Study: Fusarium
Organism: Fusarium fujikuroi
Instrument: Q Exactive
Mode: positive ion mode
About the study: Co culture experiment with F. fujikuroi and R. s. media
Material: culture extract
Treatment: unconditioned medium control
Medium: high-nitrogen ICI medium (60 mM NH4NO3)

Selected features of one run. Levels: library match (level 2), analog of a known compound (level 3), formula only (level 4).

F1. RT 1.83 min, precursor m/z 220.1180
Big peaks, 40-100%: 90.056 [C3H8NO2+ loss of C6H10O3]	86.061 [C4H8NO+ loss of C5H10O4]	202.108 [C9H16NO4+ loss of H2O]	220.118 [precursor]. Mid-size peaks, 10-40%: 174.059	99.045 [C5H7O2+ loss of C4H11NO3]	184.097 [C9H14NO3+ loss of 2 H2O]	81.034 [C5H5O+ loss of C4H13NO4]	117.055 [C5H9O3+ loss of C4H9NO2]	69.035 [C4H5O+ loss of C5H13NO4]	144.066 [C6H10NO3+ loss of C3H8O2]	159.007	159.065 [C7H11O4+ loss of C2H7NO]	116.035 [C4H6NO3+ loss of C5H12O2]	128.071 [C6H10NO2+ loss of C3H8O3]. Small peaks, 0-10%: 103.076 [C5H11O2+ loss of C4H7NO3]	161.002	103.040 [C4H7O3+ loss of C5H11NO2]	57.035 [C3H5O+ loss of C6H13NO4]	124.040 [C6H6NO2+ loss of C3H12O3]	129.055 [C6H9O3+ loss of C3H9NO2]	174.113 [C8H16NO3+ loss of CH2O2].
Annotation: [M+H]+ of C9H17NO5: pantothenic acid, CC(C)(CO)C(O)C(=O)NCCC(=O)O, or an isomer much like it. Confidence 0.93.
Structure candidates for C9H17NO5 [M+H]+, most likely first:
pantothenic acid, CC(C)(CO)C(O)C(=O)NCCC(=O)O (22%)
CC(C)(CO)C(O)C(=O)OCCC(N)=O (3%)
other (75%)

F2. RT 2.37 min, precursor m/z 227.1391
Big peaks, 40-100%: 227.139 [precursor]	86.061 [C4H8NO+ loss of C7H11NO2]	86.097 [C5H12N+ loss of C6H7NO3]	211.108 [C10H15N2O3+ loss of CH4]. Mid-size peaks, 10-40%: 169.097 [C8H13N2O2+ loss of C3H6O]	141.103 [C7H13N2O+ loss of C4H6O2]	199.144 [C10H19N2O2+ loss of CO]. Small peaks, 0-10%: 117.055 [C5H9O3+ loss of C6H10N2]	143.071	138.055 [C7H8NO2+ loss of C4H11NO]	181.134 [C10H17N2O+ loss of CH2O2]	114.055 [C5H8NO2+ loss of C6H11NO]	113.035 [C4H5N2O2+ loss of C7H14O]	111.045 [C6H7O2+ loss of C5H12N2O]	156.066 [C7H10NO3+ loss of C4H9N]	73.066 [C4H9O+ loss of C7H10N2O2]	101.060 [C5H9O2+ loss of C6H10N2O]	115.076 [C6H11O2+ loss of C5H8N2O]	111.006	153.139 [C9H17N2+ loss of C2H2O3].
Annotation: The ion is C11H19N2O3+. Class: Carboxylic acids and derivatives. Confidence 1.00.

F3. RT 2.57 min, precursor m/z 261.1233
Big peaks, 40-100%: 120.081 [C8H10N+ loss of C6H7NO3]	261.123 [precursor]	86.061 [C4H8NO+ loss of C10H9NO2]. Mid-size peaks, 10-40%: 215.118 [C13H15N2O+ loss of CH2O2]	115.039 [C5H7O3+ loss of C9H10N2]	70.066 [C4H8N+ loss of C10H9NO3]	136.076 [C8H10NO+ loss of C6H7NO2]	245.092 [C13H13N2O3+ loss of CH4]	117.055 [C5H9O3+ loss of C9H8N2]	187.123 [C12H15N2+ loss of C2H2O3]	203.082 [C11H11N2O2+ loss of C3H6O]	68.050 [C4H6N+ loss of C10H11NO3]	87.045 [C4H7O2+ loss of C10H10N2O]	159.065	233.128 [C13H17N2O2+ loss of CO]	175.087 [C10H11N2O+ loss of C4H6O2]	189.076	116.071 [C5H10NO2+ loss of C9H7NO]. Small peaks, 0-10%: 81.034 [C5H5O+ loss of C9H12N2O2]	121.085	216.121	235.144.
Annotation: Ion formula probably C14H17N2O3+. Confidence 0.78.

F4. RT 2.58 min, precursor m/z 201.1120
Big peaks, 40-100%: 129.055 [C6H9O3+ loss of C4H8O]	139.076 [C8H11O2+ loss of C2H6O2]	201.112 [precursor]	111.044 [C6H7O2+ loss of C4H10O2]	109.029 [C6H5O2+ loss of C4H12O2]. Mid-size peaks, 10-40%: 140.079	83.050 [C5H7O+ loss of C5H10O3]	73.066 [C4H9O+ loss of C6H8O3]	101.024 [C4H5O3+ loss of C6H12O]	181.086. Small peaks, 0-10%: 101.060 [C5H9O2+ loss of C5H8O2]	110.032	130.058	111.081 [C7H11O+ loss of C3H6O3]	182.090	93.071 [C7H9+ loss of C3H8O4].
Annotation: The ion is C10H17O4+. Confidence 0.97.
Structure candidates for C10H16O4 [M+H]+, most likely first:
1,6-dioxacyclododecane-7,12-dione, O=C1CCCCC(=O)OCCCCO1 (10%)
other (90%)

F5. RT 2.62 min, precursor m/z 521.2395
Big peaks, 40-100%: 261.123 [C14H17N2O3+]. Mid-size peaks, 10-40%: 120.081 [C8H10N+]	262.127	215.118 [C13H15N2O+]	86.061 [C4H8NO+]. Small peaks, 0-10%: 233.128 [C13H17N2O2+].
Annotation: The ion is C28H33N4O6+. Class: Carboxylic acids and derivatives. Confidence 1.00.

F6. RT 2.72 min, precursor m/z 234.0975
Big peaks, 40-100%: 129.055 [C6H9O3+ loss of C3H7NO3]. Mid-size peaks, 10-40%: 171.065 [C8H11O4+ loss of CH5NO2]	111.045 [C6H7O2+ loss of C3H9NO4]. Small peaks, 0-10%: 130.058	189.076 [C8H13O5+ loss of CH3NO]	101.060 [C5H9O2+ loss of C4H7NO4]	73.066 [C4H9O+ loss of C5H7NO5]	117.055 [C5H9O3+ loss of C4H7NO3].
Annotation: Likely formula C9H12O6 ([M+NH4]+, ion C9H16NO6+). Confidence 0.91.

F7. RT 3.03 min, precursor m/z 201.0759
Big peaks, 40-100%: 139.076 [C8H11O2+ loss of CH2O3]	129.055 [C6H9O3+ loss of C3H4O2]	101.024 [C4H5O3+ loss of C5H8O2]	73.066 [C4H9O+ loss of C5H4O4]	101.060 [C5H9O2+ loss of C4H4O3]	109.029 [C6H5O2+ loss of C3H8O3]. Mid-size peaks, 10-40%: 111.045 [C6H7O2+ loss of C3H6O3]	140.079	57.035 [C3H5O+ loss of C6H8O4]	83.050 [C5H7O+ loss of C4H6O4]	181.086	71.050 [C4H7O+ loss of C5H6O4]	201.075 [precursor]	86.061. Small peaks, 0-10%: 127.076 [C7H11O2+ loss of C2H2O3]	113.060 [C6H9O2+ loss of C3H4O3]	141.091	159.065 [C7H11O4+ loss of C2H2O]	128.071	73.029 [C3H5O2+ loss of C6H8O3]	155.070 [C8H11O3+ loss of CH2O2]	85.066 [C5H9O+ loss of C4H4O4].
Annotation: Ion formula probably C9H13O5+. Confidence 0.82.

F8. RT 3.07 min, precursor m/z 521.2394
Big peaks, 40-100%: 261.123 [C14H17N2O3+]. Mid-size peaks, 10-40%: 262.127	86.061 [C4H8NO+]	120.081 [C8H10N+].
Annotation: The ion is C28H33N4O6+. Class: Carboxylic acids and derivatives. Confidence 1.00.

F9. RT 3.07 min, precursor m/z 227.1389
Big peaks, 40-100%: 227.139 [precursor]	86.097 [C5H12N+ loss of C6H7NO3]. Mid-size peaks, 10-40%: 86.061 [C4H8NO+ loss of C7H11NO2]. Small peaks, 0-10%: 114.055 [C5H8NO2+ loss of C6H11NO]	85.029 [C4H5O2+ loss of C7H14N2O]	199.145 [C10H19N2O2+ loss of CO]	181.134 [C10H17N2O+ loss of CH2O2]	169.086 [C9H13O3+ loss of C2H6N2]	153.139 [C9H17N2+ loss of C2H2O3]	73.066 [C4H9O+ loss of C7H10N2O2]	204.965	198.052	87.101	159.102 [C8H15O3+ loss of C3H4N2]	117.055 [C5H9O3+ loss of C6H10N2]	68.050 [C4H6N+ loss of C7H13NO3]	101.060 [C5H9O2+ loss of C6H10N2O]	128.071 [C6H10NO2+ loss of C5H9NO].
Annotation: The ion is C11H19N2O3+. Class: Carboxylic acids and derivatives. Confidence 1.00.

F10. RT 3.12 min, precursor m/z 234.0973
Big peaks, 40-100%: 129.055 [C6H9O3+ loss of C3H7NO3]. Mid-size peaks, 10-40%: 143.071	171.065 [C8H11O4+ loss of CH5NO2]	111.045 [C6H7O2+ loss of C3H9NO4]	73.066 [C4H9O+ loss of C5H7NO5]. Small peaks, 0-10%: 189.076 [C8H13O5+ loss of CH3NO]	130.058	101.060 [C5H9O2+ loss of C4H7NO4]	67.055 [C5H7+ loss of C4H9NO6].
Annotation: Likely formula C9H12O6 ([M+NH4]+, ion C9H16NO6+). Confidence 0.90.

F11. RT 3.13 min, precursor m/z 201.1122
Big peaks, 40-100%: 129.055 [C6H9O3+ loss of C4H8O]	73.066 [C4H9O+ loss of C6H8O3]	111.044 [C6H7O2+ loss of C4H10O2]	141.091 [C8H13O2+ loss of C2H4O2]	101.024 [C4H5O3+ loss of C6H12O]. Mid-size peaks, 10-40%: 101.060 [C5H9O2+ loss of C5H8O2]	201.113	139.076 [C8H11O2+ loss of C2H6O2]	85.029 [C4H5O2+ loss of C6H12O2]	83.050 [C5H7O+ loss of C5H10O3]	81.034 [C5H5O+ loss of C5H12O3]	109.029 [C6H5O2+ loss of C4H12O2]	86.061. Small peaks, 0-10%: 57.035 [C3H5O+ loss of C7H12O3]	140.079	71.050 [C4H7O+ loss of C6H10O3]	131.034 [C5H7O4+ loss of C5H10]	130.059	113.060 [C6H9O2+ loss of C4H8O2]	181.086	87.045 [C4H7O2+ loss of C6H10O2]	142.095.
Annotation: The ion is C10H17O4+. Confidence 0.97.

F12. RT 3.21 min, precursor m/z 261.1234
Big peaks, 40-100%: 120.081 [C8H10N+ loss of C6H7NO3]	261.123 [precursor]. Mid-size peaks, 10-40%: 86.061 [C4H8NO+ loss of C10H9NO2]	117.055 [C5H9O3+ loss of C9H8N2]	114.055 [C5H8NO2+ loss of C9H9NO]. Small peaks, 0-10%: 121.085	233.129 [C13H17N2O2+ loss of CO]	89.024 [C3H5O3+ loss of C11H12N2]	73.066 [C4H9O+ loss of C10H8N2O2]	170.069.
Annotation: The ion is C14H17N2O3+. Class: Carboxylic acids and derivatives. Confidence 1.00.

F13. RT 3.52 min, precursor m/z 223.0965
Big peaks, 40-100%: 121.065 [C8H9O+ loss of C4H6O3]	123.045 [C7H7O2+ loss of C5H8O2]	75.045 [C3H7O2+ loss of C9H8O2]. Mid-size peaks, 10-40%: 121.029 [C7H5O2+ loss of C5H10O2]	223.096 [precursor]	57.035 [C3H5O+ loss of C9H10O3]	115.076 [C6H11O2+ loss of C6H4O2]	103.055 [C8H7+ loss of C4H8O4]	103.040 [C4H7O3+ loss of C8H8O]	131.050 [C9H7O+ loss of C3H8O3]	109.029 [C6H5O2+ loss of C6H10O2]	73.066 [C4H9O+ loss of C8H6O3]	153.055 [C8H9O3+ loss of C4H6O]	150.055	62.020	151.039 [C8H7O3+ loss of C4H8O]	107.050 [C7H7O+ loss of C5H8O3]. Small peaks, 0-10%: 122.069	60.045	177.040	133.053	135.044 [C8H7O2+ loss of C4H8O2].
Annotation: The ion is C12H15O4+. Confidence 0.94.

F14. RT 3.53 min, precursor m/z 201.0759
Big peaks, 40-100%: 73.066 [C4H9O+ loss of C5H4O4]	139.076 [C8H11O2+ loss of CH2O3]	101.060 [C5H9O2+ loss of C4H4O3]	129.055 [C6H9O3+ loss of C3H4O2]	101.024 [C4H5O3+ loss of C5H8O2]	109.029 [C6H5O2+ loss of C3H8O3]	111.044 [C6H7O2+ loss of C3H6O3]. Mid-size peaks, 10-40%: 127.039 [C6H7O3+ loss of C3H6O2]	57.035 [C3H5O+ loss of C6H8O4]	99.045 [C5H7O2+ loss of C4H6O3]	201.076 [precursor]	71.050 [C4H7O+ loss of C5H6O4]	113.060 [C6H9O2+ loss of C3H4O3]	83.050 [C5H7O+ loss of C4H6O4]	86.061	141.091	140.079	181.086	85.029 [C4H5O2+ loss of C5H8O3]	199.097	145.050 [C6H9O4+ loss of C3H4O]	85.066 [C5H9O+ loss of C4H4O4].
Annotation: Ion formula probably C9H13O5+. Confidence 0.82.

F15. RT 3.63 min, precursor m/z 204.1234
Big peaks, 40-100%: 158.118 [C8H16NO2+ loss of CH2O2]	86.097 [C5H12N+ loss of C4H6O4]. Mid-size peaks, 10-40%: 101.024 [C4H5O3+ loss of C5H13NO]	73.066 [C4H9O+ loss of C5H9NO3]	129.055 [C6H9O3+ loss of C3H9NO]. Small peaks, 0-10%: 159.121	85.029 [C4H5O2+ loss of C5H13NO2]	132.102 [C6H14NO2+ loss of C3H4O2]	57.035 [C3H5O+ loss of C6H13NO3]	89.061 [C4H9O2+ loss of C5H9NO2]	71.050 [C4H7O+ loss of C5H11NO3]	117.055 [C5H9O3+ loss of C4H9NO].
Annotation: The ion is C9H18NO4+. Class: Carboxylic acids and derivatives. Confidence 0.92.

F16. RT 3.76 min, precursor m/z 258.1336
Big peaks, 40-100%: 186.076 [C8H12NO4+ loss of C4H8O]	140.071 [C7H10NO2+ loss of C5H10O3]. Mid-size peaks, 10-40%: 159.065 [C7H11O4+ loss of C5H9NO]	101.060 [C5H9O2+ loss of C7H11NO3]	73.066 [C4H9O+ loss of C8H11NO4]	187.080. Small peaks, 0-10%: 70.066 [C4H8N+ loss of C8H12O5]	141.074	86.097 [C5H12N+ loss of C7H8O5]	240.066	98.061 [C5H8NO+ loss of C7H12O4]	126.055 [C6H8NO2+ loss of C6H12O3]	185.042	71.050 [C4H7O+ loss of C8H13NO4]	81.034 [C5H5O+ loss of C7H15NO4]	99.045 [C5H7O2+ loss of C7H13NO3].
Annotation: Ion formula probably C12H20NO5+. Confidence 0.67.

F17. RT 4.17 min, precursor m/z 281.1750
Big peaks, 40-100%: 263.164 [C16H23O3+ loss of H2O]	123.081 [C8H11O+ loss of C8H14O3]	281.175 [precursor]. Mid-size peaks, 10-40%: 117.055 [C5H9O3+ loss of C11H16O]	264.168	115.076 [C6H11O2+ loss of C10H14O2]	139.076 [C8H11O2+ loss of C8H14O2]	181.086 [C10H13O3+ loss of C6H12O]	101.024 [C4H5O3+ loss of C12H20O]	159.065 [C7H11O4+ loss of C9H14]	135.081 [C9H11O+ loss of C7H14O3]	263.996	173.081 [C8H13O4+ loss of C8H12]	163.075 [C10H11O2+ loss of C6H14O2]	87.045 [C4H7O2+ loss of C12H18O2]	245.103	195.063	193.086 [C11H13O3+ loss of C5H12O]	73.066 [C4H9O+]. Small peaks, 0-10%: 71.087 [C5H11+]	187.060	143.071.
Annotation: Ion formula probably C16H25O4+. Confidence 0.76.

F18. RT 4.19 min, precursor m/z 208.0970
Big peaks, 40-100%: 120.081 [C8H10N+ phenylalanine immonium]	166.086 [C9H12NO2+ loss of C2H2O]. Mid-size peaks, 10-40%: 162.091 [C10H12NO+ loss of CH2O2]. Small peaks, 0-10%: 121.085	167.090.
Annotation: C11H13NO3, seen as [M+H]+. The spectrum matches N-acetylphenylalanine, CC(=O)NC(Cc1ccccc1)C(=O)O (MSI level 2). (Organic acids and derivatives > Carboxylic acids and derivatives)

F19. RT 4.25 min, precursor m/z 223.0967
Big peaks, 40-100%: 181.086 [C10H13O3+ loss of C2H2O]	139.076 [C8H11O2+ loss of C4H4O2]. Mid-size peaks, 10-40%: 135.081 [C9H11O+ loss of C3H4O3]	163.075 [C10H11O2+ loss of C2H4O2]	182.090. Small peaks, 0-10%: 109.029 [C6H5O2+ loss of C6H10O2]	140.079.
Annotation: Likely formula C12H14O4 ([M+H]+, ion C12H15O4+). Confidence 0.77.

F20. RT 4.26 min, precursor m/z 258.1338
Big peaks, 40-100%: 181.086 [C10H13O3+ loss of C2H7NO2]. Mid-size peaks, 10-40%: 223.096 [C12H15O4+ loss of H2O + NH3]	182.090	163.075 [C10H11O2+ loss of C2H9NO3]	139.076 [C8H11O2+ loss of C4H9NO3]	135.081 [C9H11O+ loss of C3H9NO4]. Small peaks, 0-10%: 86.097	240.065	115.076 [C6H11O2+ loss of C6H9NO3]	145.050 [C6H9O4+ loss of C6H11NO]	72.082	87.045 [C4H7O2+ loss of C8H13NO3]	101.060 [C5H9O2+ loss of C7H11NO3]	73.066 [C4H9O+ loss of C8H11NO4].
Annotation: Likely formula C12H16O5 ([M+NH4]+, ion C12H20NO5+). Confidence 0.95.
